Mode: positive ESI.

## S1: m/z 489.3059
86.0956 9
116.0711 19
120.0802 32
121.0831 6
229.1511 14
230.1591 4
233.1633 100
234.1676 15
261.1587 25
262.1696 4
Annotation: Assigned ions: 233.1633 C14H21N2O+, 120.0802 C8H10N+. The ion is C26H41N4O5+. It comes off at 4.1 min.

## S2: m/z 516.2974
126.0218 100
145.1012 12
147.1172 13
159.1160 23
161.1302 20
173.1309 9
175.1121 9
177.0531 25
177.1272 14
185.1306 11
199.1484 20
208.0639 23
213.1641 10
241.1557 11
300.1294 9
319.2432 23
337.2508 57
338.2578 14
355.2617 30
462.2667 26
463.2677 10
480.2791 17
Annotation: Main product ions: 462.2667 C26H40NO4S+, 355.2617 C24H35O2+, 337.2508 C24H33O+, 208.0639 C7H14NO4S+, 159.1160 C12H15+, 126.0218 C2H8NO3S+. Ion C26H46NO7S+, likely [M+H]+ of C26H45NO7S; structure open. It comes off at 4.3 min.
Candidates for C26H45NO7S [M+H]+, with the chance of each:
  taurohyocholic acid, CC(CCC(=O)NCCS(=O)(=O)O)C1CCC2C3C(O)C(O)C4CC(O)CCC4(C)C3CCC12C 0.30
  CC(CCC(=O)NCCS(=O)(=O)O)C1CCC2C3(O)CCC4CC(O)CCC4(C)C3CC(O)C12C 0.05
  CC(CCC(=O)NCCS(=O)(=O)O)C1CCC2C3CC(O)C4CC(O)CCC4(C)C3CC(O)C12C 0.03
  other 0.62

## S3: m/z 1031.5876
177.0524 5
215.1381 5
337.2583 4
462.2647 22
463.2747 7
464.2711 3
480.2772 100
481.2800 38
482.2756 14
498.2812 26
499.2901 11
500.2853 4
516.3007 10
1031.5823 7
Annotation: The ion is C52H91N2O14S2+. It comes off at 4.3 min.
Candidates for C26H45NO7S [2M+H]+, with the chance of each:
  taurohyocholic acid, CC(CCC(=O)NCCS(=O)(=O)O)C1CCC2C3C(O)C(O)C4CC(O)CCC4(C)C3CCC12C 0.30
  other 0.70

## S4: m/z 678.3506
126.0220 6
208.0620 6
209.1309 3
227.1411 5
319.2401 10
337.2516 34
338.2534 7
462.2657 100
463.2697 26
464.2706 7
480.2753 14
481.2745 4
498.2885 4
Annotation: Ion C32H56NO12S+, likely [M+H]+ of C32H55NO12S; structure open. It comes off at 4.3 min.
Candidates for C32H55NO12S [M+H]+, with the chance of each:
  CC(CCC(=O)NCCS(=O)(=O)O)C1CCC2C3C(O)CC4CC(OC5OC(CO)C(O)C(O)C5O)CCC4(C)C3CC(O)C12C 0.43
  other 0.57

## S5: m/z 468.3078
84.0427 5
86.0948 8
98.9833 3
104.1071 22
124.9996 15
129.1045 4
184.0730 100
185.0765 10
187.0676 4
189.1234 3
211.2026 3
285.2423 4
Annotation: Fragment formulas: 285.2423 C17H33O3+, 184.0730 C5H15NO4P+, 124.9996 C2H6O4P+, 104.1071 C5H14NO+. Fragments are those of a lysophosphatidylcholine. Mass fits LPC 14:0, C22H46NO7P, as [M+H]+. It comes off at 6.1 min.

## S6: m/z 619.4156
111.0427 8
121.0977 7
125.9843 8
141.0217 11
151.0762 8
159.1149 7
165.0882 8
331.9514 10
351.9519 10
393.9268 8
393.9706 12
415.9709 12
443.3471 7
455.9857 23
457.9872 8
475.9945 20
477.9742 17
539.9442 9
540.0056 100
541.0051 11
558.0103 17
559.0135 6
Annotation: No annotation. It comes off at 6.3 min.

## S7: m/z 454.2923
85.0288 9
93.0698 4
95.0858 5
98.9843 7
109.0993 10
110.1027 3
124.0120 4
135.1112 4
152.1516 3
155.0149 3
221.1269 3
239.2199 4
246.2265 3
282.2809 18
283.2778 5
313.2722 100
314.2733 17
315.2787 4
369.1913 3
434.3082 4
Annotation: [M+H]+ of LPE 16:0, C21H44NO7P (rule-based lipid annotation). Branching and the place of the chain on the backbone are not determined. It comes off at 6.6 min.

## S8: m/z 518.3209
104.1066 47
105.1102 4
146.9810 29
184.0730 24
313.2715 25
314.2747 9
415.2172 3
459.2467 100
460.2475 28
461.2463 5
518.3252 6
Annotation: The precursor loses C3H9N (trimethylamine) to 459.2467. Characteristic ions: 104.1066 choline. C24H50NO7P, [M+Na]+: LPC 16:0 or an isomer (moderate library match). It comes off at 6.7 min.

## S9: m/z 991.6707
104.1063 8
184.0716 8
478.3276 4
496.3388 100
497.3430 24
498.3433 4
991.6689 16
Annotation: The ion is C48H101N2O14P2+. It comes off at 6.7 min.

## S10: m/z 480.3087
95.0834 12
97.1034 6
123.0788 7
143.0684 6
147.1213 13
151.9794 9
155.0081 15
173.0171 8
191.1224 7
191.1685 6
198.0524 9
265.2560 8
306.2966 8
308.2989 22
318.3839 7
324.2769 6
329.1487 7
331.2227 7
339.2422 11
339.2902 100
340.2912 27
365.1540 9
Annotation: Fragment formulas: 339.2902 C21H39O3+, 198.0524 C5H13NO5P+. [M+H]+ of LPE 18:1, C23H46NO7P (rule-based lipid annotation). It comes off at 6.7 min.

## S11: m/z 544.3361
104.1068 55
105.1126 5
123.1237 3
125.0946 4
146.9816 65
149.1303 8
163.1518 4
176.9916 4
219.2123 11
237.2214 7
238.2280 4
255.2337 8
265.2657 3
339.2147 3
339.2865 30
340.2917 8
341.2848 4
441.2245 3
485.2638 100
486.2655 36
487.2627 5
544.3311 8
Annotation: Fragment formulas: 485.2638 C23H43NaO7P+, 146.9816 C2H5NaO4P+. The ion is C26H52NNaO7P+. It comes off at 6.8 min.

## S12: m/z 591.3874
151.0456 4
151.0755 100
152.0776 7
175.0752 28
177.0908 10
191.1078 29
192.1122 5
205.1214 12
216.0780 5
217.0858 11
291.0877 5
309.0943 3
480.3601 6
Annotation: Main product ions: 217.0858 C13H13O3+, 205.1214 C13H17O2+, 177.0908 C11H13O2+, 175.0752 C11H11O2+, 151.0755 C9H11O2+. The ion is C34H55O8+. It comes off at 7.3 min.

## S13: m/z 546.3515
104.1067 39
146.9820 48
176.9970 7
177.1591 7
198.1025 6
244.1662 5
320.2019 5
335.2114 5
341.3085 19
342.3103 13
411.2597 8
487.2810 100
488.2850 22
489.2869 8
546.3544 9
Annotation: Fragments: 487.2810 C23H45NaO7P+, 146.9820 C2H5NaO4P+, 104.1067 C5H14NO+. [M+Na]+ of C26H54NO7P. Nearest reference: LPC 18:0; the fit is partial. It comes off at 7.4 min.

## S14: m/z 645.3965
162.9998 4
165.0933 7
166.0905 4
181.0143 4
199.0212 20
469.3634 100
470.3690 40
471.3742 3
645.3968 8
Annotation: Fragments: 469.3634 C29H50NaO3+, 199.0212 C6H8NaO6+, 162.9998 C6H4NaO4+. Ion C35H58NaO9+, likely [M+Na]+ of C35H58O9; structure open. It comes off at 7.5 min.

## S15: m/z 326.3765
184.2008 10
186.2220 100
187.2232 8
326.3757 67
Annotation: [M]+ of C22H48N: Didecyl-dimethylammonium, CCCCCCCCCC[N+](C)(C)CCCCCCCCCC, or an isomer much like it. It comes off at 11.0 min.
Candidates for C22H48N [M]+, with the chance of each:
  Didecyl-dimethylammonium, CCCCCCCCCC[N+](C)(C)CCCCCCCCCC 0.96
  other 0.04

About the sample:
Organism or sample type: Mus musculus
MS platform: maXis
Study design: Antibiotic-treated mice were gavaged with individual bile acids (glycocholic, taurocholic, tyrosocholic, or a phenylalanocholic/leucocholic/tyrosocholic mix) or vehicle. Tissues and blood from many body sites were profiled by LC-MS to map bile acid distribution.
Health: healthy
Treatment: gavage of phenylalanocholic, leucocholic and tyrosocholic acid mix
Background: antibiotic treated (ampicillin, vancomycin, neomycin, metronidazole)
Extract: methanol-water (7:3)
Method: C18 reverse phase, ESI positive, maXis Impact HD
Material: feces
Project: Antibiotic Mice All Tissue
Repository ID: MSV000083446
